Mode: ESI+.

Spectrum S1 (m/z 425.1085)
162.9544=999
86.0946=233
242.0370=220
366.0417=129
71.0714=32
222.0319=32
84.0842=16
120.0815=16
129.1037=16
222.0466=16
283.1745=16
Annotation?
Ion formula C13H27KN2O9P+; adduct and structure open. This ion alone may not settle the call. RT 6.7 min.

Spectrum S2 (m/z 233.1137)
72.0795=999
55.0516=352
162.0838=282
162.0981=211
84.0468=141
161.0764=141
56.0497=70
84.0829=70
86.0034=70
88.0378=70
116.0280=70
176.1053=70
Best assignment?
Ion C9H17N2O5+, likely [M+H]+ of C9H16N2O5; structure open. RT 6.9 min.
Chance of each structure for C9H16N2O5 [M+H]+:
  H-val-asp-oh, CC(C)C(N)C(=O)NC(CC(=O)O)C(=O)O: 0.44
  not listed: 0.56

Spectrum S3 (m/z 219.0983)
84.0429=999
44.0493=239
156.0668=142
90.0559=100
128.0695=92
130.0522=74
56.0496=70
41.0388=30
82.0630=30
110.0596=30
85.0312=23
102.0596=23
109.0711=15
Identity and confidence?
Gamma-Glutamylalanine, C8H14N2O5, [M+H]+, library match (level 2). SMILES CC(NC(=O)CCC(N)C(=O)O)C(=O)O. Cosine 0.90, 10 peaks. RT 6.9 min.

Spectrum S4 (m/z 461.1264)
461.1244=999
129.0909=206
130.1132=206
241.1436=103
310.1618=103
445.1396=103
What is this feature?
Not annotated. RT 7.0 min.

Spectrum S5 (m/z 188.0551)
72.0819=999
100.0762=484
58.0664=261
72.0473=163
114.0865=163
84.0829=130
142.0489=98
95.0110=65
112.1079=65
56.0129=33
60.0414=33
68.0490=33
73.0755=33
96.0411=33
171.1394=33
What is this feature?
Ion formula C7H10NO5+; adduct and structure open. RT 7.1 min.

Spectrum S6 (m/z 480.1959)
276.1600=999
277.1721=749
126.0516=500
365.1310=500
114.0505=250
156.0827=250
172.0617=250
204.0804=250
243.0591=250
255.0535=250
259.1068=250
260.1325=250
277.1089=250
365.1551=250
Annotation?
No confident match or formula. RT 7.2 min.

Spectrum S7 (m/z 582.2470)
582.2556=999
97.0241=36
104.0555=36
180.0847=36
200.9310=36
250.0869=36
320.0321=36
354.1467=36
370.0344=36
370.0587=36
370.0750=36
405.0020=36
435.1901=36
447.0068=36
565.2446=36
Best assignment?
No confident match or formula. RT 7.2 min.

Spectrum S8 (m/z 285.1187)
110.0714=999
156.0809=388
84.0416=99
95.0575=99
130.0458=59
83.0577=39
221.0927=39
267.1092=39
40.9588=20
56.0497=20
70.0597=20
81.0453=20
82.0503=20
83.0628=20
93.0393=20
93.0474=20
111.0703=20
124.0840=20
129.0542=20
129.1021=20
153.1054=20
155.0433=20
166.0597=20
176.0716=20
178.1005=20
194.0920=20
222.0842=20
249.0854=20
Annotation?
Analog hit: Ser-His | NC(CO)C(=O)NC(Cc1cnc[nH]1)C(=O)O | [M+H]+ | delta +42.0106 | +C2H2O. (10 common, 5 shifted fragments) Likely C11H16N4O5, observed as [M+H]+. The scaffold is a hypothesis. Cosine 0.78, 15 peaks. RT 7.2 min.

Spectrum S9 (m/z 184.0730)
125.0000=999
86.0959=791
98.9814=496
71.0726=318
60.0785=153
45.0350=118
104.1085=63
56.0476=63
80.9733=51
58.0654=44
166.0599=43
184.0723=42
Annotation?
Ion formula C5H15NO4P+; adduct and structure open. RT 7.3 min.

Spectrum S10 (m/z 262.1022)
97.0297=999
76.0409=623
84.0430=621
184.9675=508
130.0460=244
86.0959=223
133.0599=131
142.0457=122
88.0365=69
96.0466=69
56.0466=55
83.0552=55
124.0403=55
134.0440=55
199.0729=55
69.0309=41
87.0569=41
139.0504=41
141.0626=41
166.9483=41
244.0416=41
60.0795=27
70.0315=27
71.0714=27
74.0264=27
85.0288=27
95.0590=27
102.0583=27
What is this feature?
Ion C9H16N3O6+, likely [M+H]+ of C9H15N3O6; structure open. Likely class: Carboxylic acids and derivatives. RT 7.3 min.
Chance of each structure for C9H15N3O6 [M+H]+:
  NC(CCC(=O)NCC(=O)NCC(=O)O)C(=O)O: 0.19
  not listed: 0.81

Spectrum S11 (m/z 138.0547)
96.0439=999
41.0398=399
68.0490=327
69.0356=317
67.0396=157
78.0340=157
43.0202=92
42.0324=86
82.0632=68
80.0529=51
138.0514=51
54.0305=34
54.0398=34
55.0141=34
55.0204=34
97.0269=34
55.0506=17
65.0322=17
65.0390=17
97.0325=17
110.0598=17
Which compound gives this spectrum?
Ion formula C7H8NO2+; adduct and structure open. RT 7.3 min.

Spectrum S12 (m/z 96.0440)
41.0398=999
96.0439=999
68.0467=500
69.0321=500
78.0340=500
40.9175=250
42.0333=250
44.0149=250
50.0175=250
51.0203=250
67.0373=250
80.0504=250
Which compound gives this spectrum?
Ion C5H6NO+, likely [M+H]+ of C5H5NO; structure open. RT 7.3 min.

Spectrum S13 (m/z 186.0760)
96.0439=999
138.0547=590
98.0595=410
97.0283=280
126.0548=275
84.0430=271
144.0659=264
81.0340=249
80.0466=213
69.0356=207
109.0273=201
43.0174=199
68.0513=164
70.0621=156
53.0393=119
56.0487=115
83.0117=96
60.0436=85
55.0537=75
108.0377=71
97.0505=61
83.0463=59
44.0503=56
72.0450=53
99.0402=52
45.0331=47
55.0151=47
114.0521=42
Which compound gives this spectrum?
Ion formula C8H12NO4+; adduct and structure open. RT 7.3 min.

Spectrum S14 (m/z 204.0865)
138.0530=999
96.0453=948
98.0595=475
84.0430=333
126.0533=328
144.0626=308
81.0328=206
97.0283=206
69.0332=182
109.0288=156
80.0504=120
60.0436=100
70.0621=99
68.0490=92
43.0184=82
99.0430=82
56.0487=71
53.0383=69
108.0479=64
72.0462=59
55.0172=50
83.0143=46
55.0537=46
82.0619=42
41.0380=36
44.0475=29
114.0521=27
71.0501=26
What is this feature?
Ion formula C8H14NO5+; adduct and structure open. RT 7.4 min.

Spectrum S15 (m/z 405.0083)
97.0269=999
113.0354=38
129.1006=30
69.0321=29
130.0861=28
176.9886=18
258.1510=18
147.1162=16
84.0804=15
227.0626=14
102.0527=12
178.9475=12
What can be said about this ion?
Uridine 5'-diphosphate, O=c1ccn(C2OC(COP(=O)(O)OP(=O)(O)O)C(O)C2O)c(=O)[nH]1 or a close isomer (C9H14N2O12P2, [M+H]+). Likely class: Pyrimidine nucleotides. RT 7.4 min.

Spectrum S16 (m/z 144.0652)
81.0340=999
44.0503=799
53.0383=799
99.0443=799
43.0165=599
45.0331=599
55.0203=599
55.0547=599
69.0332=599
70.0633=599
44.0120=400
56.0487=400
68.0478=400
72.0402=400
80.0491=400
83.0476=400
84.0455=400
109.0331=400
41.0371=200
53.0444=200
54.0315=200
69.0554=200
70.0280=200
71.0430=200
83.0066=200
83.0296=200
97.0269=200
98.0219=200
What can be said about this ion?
Ion formula C6H10NO3+; adduct and structure open. RT 7.4 min.

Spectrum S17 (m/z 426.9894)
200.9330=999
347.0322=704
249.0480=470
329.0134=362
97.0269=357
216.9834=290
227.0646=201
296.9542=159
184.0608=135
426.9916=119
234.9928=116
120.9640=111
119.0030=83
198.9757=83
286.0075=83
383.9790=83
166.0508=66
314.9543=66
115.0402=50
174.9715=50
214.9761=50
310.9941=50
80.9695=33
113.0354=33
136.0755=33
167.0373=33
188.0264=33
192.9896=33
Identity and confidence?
Tentative: Uridine 5'-diphosphate (C9H14N2O12P2, [M+Na]+), O=c1ccn(C2OC(COP(=O)(O)OP(=O)(O)O)C(O)C2O)c(=O)[nH]1, or a close isomer. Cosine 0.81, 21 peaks. RT 7.4 min.

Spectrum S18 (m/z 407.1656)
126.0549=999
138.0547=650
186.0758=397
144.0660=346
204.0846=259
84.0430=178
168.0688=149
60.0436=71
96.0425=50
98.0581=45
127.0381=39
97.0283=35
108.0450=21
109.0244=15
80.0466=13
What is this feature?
Ion formula C16H27N2O10+; adduct and structure open. Likely class: Organooxygen compounds. RT 7.4 min.

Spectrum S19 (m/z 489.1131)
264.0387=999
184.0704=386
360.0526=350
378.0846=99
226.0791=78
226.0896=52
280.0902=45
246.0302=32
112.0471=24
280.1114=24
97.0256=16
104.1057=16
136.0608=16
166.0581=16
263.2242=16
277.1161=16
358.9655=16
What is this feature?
Putatively Citicoline (C14H27N4O11P2, [M]+): C[N+](C)(C)CCOP(=O)(O)OP(=O)(O)OCC1OC(n2ccc(N)nc2=O)C(O)C1O. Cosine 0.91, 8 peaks. RT 7.4 min.

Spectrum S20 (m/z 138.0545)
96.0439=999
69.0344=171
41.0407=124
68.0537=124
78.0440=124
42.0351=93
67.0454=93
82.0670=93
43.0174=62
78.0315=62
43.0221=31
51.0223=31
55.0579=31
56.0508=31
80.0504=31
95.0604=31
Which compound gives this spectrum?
Ion formula C7H8NO2+; adduct and structure open. RT 7.4 min.

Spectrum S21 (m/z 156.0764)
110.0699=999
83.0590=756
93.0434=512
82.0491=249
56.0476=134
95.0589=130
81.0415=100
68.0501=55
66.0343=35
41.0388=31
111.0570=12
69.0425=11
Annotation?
C6H9N3O2, seen as [M+H]+. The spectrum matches histidine, NC(Cc1cnc[nH]1)C(=O)O (MSI level 2). Regioisomers cannot be ruled out by MS2. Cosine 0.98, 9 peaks. RT 7.4 min.

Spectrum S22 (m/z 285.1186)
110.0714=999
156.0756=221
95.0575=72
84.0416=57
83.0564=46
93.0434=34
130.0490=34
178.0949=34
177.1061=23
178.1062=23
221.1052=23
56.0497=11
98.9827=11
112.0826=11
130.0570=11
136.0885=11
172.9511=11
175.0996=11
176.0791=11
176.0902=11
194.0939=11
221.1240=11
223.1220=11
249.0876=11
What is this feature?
Level 3: related to the [M+H]+ ion of N-Acetylhistidine, CC(O)=NC(Cc1cnc[nH]1)C(=O)O, with +C3H5NO2 (+87.0320 Da). (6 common, 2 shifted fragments) Likely C11H16N4O5, observed as [M+H]+. Treat the relationship as a lead only. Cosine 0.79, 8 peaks. RT 7.4 min.

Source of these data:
Sample origin: Homo sapiens
MS platform: ABI Sciex 6600 TripleTOF
Sample metadata: genotype: wild type; material: Cultured cells; strain: PLC/PRF/5 (PLC) hepatocellular carcinoma cell line; chromatography: HILIC; ACQUITY UPLC BEH Amide (100 x 2.1mm,1.7um)
Project: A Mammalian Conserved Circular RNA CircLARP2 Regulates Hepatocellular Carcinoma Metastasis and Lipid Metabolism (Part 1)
